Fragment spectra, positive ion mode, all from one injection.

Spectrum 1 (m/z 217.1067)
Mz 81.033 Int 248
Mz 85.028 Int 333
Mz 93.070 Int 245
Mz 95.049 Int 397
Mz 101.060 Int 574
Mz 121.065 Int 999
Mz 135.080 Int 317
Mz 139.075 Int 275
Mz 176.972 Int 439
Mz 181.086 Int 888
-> Composition C10H17O5+; not identified further. (p = 0.99). RT = 0.8 min.
Assigned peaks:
  81.033: C5H5O+
  85.028: C4H5O2+
  93.070: C7H9+
  95.049: C6H7O+
  101.060: C5H9O2+
  121.065: C8H9O+ (loss of C2H8O4)
  135.080: C9H11O+ (loss of CH6O4)
  139.075: C8H11O2+ (loss of C2H6O3)
  181.086: C10H13O3+ (loss of 2 H2O)

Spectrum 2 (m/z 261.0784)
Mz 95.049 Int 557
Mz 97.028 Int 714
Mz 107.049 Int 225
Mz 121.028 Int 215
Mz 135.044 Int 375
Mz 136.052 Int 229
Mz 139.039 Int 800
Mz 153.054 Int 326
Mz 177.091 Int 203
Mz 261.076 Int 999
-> No confident match or formula. RT = 1.0 min

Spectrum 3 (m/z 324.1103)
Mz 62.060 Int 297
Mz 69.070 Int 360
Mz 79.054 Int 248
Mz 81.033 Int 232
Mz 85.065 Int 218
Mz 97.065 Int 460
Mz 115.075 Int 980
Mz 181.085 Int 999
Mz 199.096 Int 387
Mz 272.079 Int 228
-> The ion is best explained as C12H22NO7S+. RT = 1.0 min.
Assigned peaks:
  62.060: C2H8NO+
  69.070: C5H9+
  79.054: C6H7+
  81.033: C5H5O+
  85.065: C5H9O+
  97.065: C6H9O+
  115.075: C6H11O2+
  181.085: C10H13O3+
  199.096: C10H15O4+
  272.079: C8H18NO7S+ (loss of C4H4)

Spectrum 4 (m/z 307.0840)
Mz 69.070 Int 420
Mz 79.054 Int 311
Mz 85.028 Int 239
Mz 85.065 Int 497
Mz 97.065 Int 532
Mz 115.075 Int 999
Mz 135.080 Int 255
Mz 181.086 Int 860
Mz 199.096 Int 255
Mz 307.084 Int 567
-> Ion formula probably C12H19O7S+. This ion alone may not settle the call. (p = 0.85). RT = 1.1 min.
Assigned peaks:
  69.070: C5H9+
  79.054: C6H7+
  85.028: C4H5O2+
  85.065: C5H9O+
  97.065: C6H9O+
  115.075: C6H11O2+
  135.080: C9H11O+
  181.086: C10H13O3+
  199.096: C10H15O4+
  307.084: C12H19O7S+ precursor

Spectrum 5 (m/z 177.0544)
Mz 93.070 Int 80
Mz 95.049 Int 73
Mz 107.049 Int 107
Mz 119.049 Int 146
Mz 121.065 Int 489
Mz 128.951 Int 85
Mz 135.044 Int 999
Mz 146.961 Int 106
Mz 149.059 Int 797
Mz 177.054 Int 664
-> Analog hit: 3-(2-hydroxyphenyl)propanoate | O=C(O)CCc1ccccc1O | [M+H-H2O]+ | delta +27.9949 | +CO. (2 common, 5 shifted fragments) Ion formula C10H9O3+. The formula is firmer than the structure. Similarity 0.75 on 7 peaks. RT = 1.6 min.
Assigned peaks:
  93.070: C7H9+ (loss of C3O3)
  95.049: C6H7O+ (loss of C4H2O2)
  107.049: C7H7O+ (loss of C3H2O2)
  119.049: C8H7O+ (loss of C2H2O2)
  121.065: C8H9O+ (loss of C2O2)
  135.044: C8H7O2+ (loss of C2H2O)
  149.059: C9H9O2+ (loss of CO)
  177.054: C10H9O3+ precursor

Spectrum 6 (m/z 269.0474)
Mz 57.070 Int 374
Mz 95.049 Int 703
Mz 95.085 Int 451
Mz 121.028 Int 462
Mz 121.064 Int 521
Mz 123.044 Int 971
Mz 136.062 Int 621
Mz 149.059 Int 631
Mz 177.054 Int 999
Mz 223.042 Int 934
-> Composition C12H13O5S+; not identified further. (p = 0.95). RT = 2.0 min.
Assigned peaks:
  57.070: C4H9+
  95.049: C6H7O+
  121.028: C7H5O2+
  121.064: C8H9O+
  123.044: C7H7O2+
  149.059: C9H9O2+
  177.054: C10H9O3+ (loss of C2H4O2S)
  223.042: C11H11O3S+ (loss of CH2O2)

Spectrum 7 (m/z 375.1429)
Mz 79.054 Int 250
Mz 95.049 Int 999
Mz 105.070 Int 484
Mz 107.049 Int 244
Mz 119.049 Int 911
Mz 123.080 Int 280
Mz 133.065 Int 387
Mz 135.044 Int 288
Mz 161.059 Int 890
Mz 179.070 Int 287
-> Ion formula probably C20H23O7+. (p = 0.81). RT = 2.1 min.
Assigned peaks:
  79.054: C6H7+
  95.049: C6H7O+
  105.070: C8H9+
  107.049: C7H7O+
  119.049: C8H7O+
  123.080: C8H11O+
  133.065: C9H9O+
  135.044: C8H7O2+
  161.059: C10H9O2+
  179.070: C10H11O3+

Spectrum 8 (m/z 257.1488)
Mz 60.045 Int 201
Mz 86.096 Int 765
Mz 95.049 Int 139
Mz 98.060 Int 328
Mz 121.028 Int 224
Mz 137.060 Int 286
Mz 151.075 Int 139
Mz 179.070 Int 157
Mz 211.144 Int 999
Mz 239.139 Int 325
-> Ion C12H21N2O4+, likely [M+H]+ of C12H20N2O4; structure open. Class: Carboxylic acids and derivatives. (p = 0.99). RT = 2.3 min.
Assigned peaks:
  60.045: C2H6NO+
  86.096: C5H12N+
  95.049: C6H7O+
  98.060: C5H8NO+
  121.028: C7H5O2+
  137.060: C8H9O2+
  151.075: C9H11O2+
  179.070: C10H11O3+ (loss of C2H10N2O)
  211.144: C11H19N2O2+ (loss of CH2O2)
  239.139: C12H19N2O3+ (loss of H2O)

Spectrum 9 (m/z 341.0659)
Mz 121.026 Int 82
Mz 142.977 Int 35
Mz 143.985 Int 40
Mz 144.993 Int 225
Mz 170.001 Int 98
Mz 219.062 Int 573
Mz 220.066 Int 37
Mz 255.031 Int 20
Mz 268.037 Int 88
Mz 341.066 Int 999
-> Ion C13H18NaO7S+, likely [M+Na]+ of C13H18O7S; structure open. (p = 0.94). RT = 2.3 min.
Assigned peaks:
  121.026: C5H6NaO2+
  142.977: C3H4NaO3S+
  144.993: C3H6NaO3S+
  219.062: C10H12NaO4+
  268.037: C10H13NaO5S+•
  341.066: C13H18NaO7S+ precursor

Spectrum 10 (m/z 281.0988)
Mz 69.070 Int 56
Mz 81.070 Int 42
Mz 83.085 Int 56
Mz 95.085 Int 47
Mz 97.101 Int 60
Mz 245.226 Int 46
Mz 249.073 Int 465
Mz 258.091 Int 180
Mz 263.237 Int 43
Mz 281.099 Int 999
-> Ion C12H18NaO6+, likely [M+Na]+ of C12H18O6; structure open. (p = 0.94). RT = 2.5 min.
Assigned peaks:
  69.070: C5H9+
  81.070: C6H9+
  83.085: C6H11+
  95.085: C7H11+
  97.101: C7H13+
  249.073: C11H14NaO5+ (loss of CH4O)
  281.099: C12H18NaO6+ precursor

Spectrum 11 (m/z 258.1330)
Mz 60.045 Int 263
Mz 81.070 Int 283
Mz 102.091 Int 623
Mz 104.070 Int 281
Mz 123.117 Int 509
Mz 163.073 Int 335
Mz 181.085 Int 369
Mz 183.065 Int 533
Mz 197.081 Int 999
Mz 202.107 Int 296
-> Composition C12H20NO5+; not identified further. (p = 1.00). RT = 2.6 min.
Assigned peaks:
  81.070: C6H9+
  123.117: C9H15+
  181.085: C10H13O3+ (loss of C2H7NO2)
  183.065: C9H11O4+ (loss of C3H9NO)
  197.081: C10H13O4+ (loss of C2H7NO)
  202.107: C9H16NO4+ (loss of C3H4O)

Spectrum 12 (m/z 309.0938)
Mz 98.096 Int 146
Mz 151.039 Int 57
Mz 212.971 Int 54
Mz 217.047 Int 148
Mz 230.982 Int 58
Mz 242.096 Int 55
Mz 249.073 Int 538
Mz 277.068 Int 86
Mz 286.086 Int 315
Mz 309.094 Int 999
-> Ion C13H18NaO7+, likely [M+Na]+ of C13H18O7; structure open. (p = 0.95). RT = 2.7 min.
Assigned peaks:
  151.039: C8H7O3+
  217.047: C10H10NaO4+ (loss of C3H8O3)
  249.073: C11H14NaO5+ (loss of C2H4O2)
  277.068: C12H14NaO6+ (loss of CH4O)
  309.094: C13H18NaO7+ precursor

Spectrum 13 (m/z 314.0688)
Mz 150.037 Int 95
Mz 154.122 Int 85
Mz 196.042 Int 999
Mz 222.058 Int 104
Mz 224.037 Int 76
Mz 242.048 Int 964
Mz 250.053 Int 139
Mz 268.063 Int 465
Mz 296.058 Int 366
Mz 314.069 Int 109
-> Ion C13H16NO6S+, likely [M+H]+ of C13H15NO6S; structure open. (p = 0.98). RT = 2.7 min.
Assigned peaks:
  150.037: C8H8NS+
  196.042: C9H10NO2S+
  222.058: C11H12NO2S+ (loss of C2H4O4)
  224.037: C10H10NO3S+ (loss of C3H6O3)
  242.048: C10H12NO4S+ (loss of C3H4O2)
  250.053: C12H12NO3S+ (loss of CH2O2 + H2O)
  268.063: C12H14NO4S+ (loss of CH2O2)
  296.058: C13H14NO5S+ (loss of H2O)
  314.069: C13H16NO6S+ precursor

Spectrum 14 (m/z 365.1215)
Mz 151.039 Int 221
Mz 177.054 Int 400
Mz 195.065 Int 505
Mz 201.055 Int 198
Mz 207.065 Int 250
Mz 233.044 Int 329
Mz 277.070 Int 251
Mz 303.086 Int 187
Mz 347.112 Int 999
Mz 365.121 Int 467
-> Level 4: C18H21O8+. RT = 2.8 min.
Assigned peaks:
  151.039: C8H7O3+
  177.054: C10H9O3+
  195.065: C10H11O4+
  201.055: C12H9O3+
  207.065: C11H11O4+
  233.044: C12H9O5+
  277.070: C14H13O6+ (loss of C4H8O2)
  303.086: C16H15O6+ (loss of C2H6O2)
  347.112: C18H19O7+ (loss of H2O)
  365.121: C18H21O8+ precursor

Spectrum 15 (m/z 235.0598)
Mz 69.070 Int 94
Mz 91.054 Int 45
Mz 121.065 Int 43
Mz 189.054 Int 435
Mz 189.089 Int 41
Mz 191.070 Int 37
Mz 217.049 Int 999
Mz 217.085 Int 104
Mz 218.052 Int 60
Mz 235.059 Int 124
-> Level 3: related to the [M+H-H2O]+ ion of Tropic acid, O=C(O)C(CO)c1ccccc1, with +C3H2O3 (+86.0004 Da). (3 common, 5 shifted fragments) That gives C12H11O5+. The link is tentative. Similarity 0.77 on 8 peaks. RT = 3.0 min.
Assigned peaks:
  91.054: C7H7+
  121.065: C8H9O+
  189.054: C11H9O3+ (loss of CH2O2)
  217.049: C12H9O4+ (loss of H2O)
  235.059: C12H11O5+ precursor

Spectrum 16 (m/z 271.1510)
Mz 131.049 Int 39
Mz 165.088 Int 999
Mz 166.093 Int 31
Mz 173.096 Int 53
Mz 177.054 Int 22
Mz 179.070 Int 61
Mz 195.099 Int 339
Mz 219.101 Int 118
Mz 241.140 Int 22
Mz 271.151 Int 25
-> Composition C10H19N6O3+; not identified further. This ion alone may not settle the call. (p = 0.91). RT = 3.0 min.
Assigned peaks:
  165.088: C6H9N6+
  195.099: C7H11N6O+ (loss of C3H8O2)
  271.151: C10H19N6O3+ precursor

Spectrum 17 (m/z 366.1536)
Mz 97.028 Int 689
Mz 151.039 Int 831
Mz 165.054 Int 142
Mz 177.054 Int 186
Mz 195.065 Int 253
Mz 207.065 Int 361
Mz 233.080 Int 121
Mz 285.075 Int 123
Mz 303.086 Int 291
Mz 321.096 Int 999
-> Ion C18H24NO7+, likely [M+NH4]+ of C18H20O7; structure open. (p = 0.98). RT = 3.1 min.
Assigned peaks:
  97.028: C5H5O2+
  151.039: C8H7O3+
  165.054: C9H9O3+
  177.054: C10H9O3+
  195.065: C10H11O4+
  207.065: C11H11O4+
  233.080: C13H13O4+
  285.075: C16H13O5+ (loss of C2H11NO2)
  303.086: C16H15O6+ (loss of C2H9NO)
  321.096: C16H17O7+ (loss of C2H7N)

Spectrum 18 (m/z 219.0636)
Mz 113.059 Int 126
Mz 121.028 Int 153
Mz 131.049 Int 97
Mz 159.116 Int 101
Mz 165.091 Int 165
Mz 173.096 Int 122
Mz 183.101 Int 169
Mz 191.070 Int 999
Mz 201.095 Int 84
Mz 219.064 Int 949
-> Composition C12H11O4+; not identified further. (p = 0.93). RT = 3.1 min.
Assigned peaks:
  121.028: C7H5O2+ (loss of C5H6O2)
  131.049: C9H7O+ (loss of C3H4O3)
  191.070: C11H11O3+ (loss of CO)
  219.064: C12H11O4+ precursor

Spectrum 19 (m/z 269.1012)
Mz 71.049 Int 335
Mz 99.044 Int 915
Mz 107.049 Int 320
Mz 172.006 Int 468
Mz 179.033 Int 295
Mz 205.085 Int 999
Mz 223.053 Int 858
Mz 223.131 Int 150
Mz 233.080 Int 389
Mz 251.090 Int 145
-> Ion C13H17O6+, likely [M+H]+ of C13H16O6; structure open. (p = 0.92). RT = 3.2 min.
Assigned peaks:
  71.049: C4H7O+
  99.044: C5H7O2+
  107.049: C7H7O+
  179.033: C9H7O4+ (loss of C4H10O2)
  205.085: C12H13O3+ (loss of CH2O2 + H2O)
  233.080: C13H13O4+ (loss of 2 H2O)
  251.090: C13H15O5+ (loss of H2O)

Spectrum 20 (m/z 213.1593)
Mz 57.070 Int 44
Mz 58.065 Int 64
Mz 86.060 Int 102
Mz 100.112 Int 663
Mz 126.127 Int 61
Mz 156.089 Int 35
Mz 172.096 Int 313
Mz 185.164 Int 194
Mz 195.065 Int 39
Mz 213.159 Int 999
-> Ion C11H21N2O2+, likely [M+H]+ of C11H20N2O2; structure open. (p = 0.97). RT = 3.2 min.
Assigned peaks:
  57.070: C4H9+
  58.065: C3H8N+
  86.060: C4H8NO+
  100.112: C6H14N+
  126.127: C8H16N+ (loss of C3H5NO2)
  185.164: C10H21N2O+ (loss of CO)
  213.159: C11H21N2O2+ precursor

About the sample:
Source: Alternaria
Acquired on: Q Exactive
Study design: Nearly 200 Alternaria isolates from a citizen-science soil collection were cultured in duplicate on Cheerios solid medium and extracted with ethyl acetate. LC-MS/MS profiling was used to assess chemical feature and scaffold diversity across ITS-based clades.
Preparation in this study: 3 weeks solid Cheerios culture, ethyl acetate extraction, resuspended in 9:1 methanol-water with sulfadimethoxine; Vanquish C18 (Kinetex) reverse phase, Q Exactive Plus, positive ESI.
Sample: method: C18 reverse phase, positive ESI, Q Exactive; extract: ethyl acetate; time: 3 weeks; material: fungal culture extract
Title: Chemical and Genetic Fungal Diversity
Accession: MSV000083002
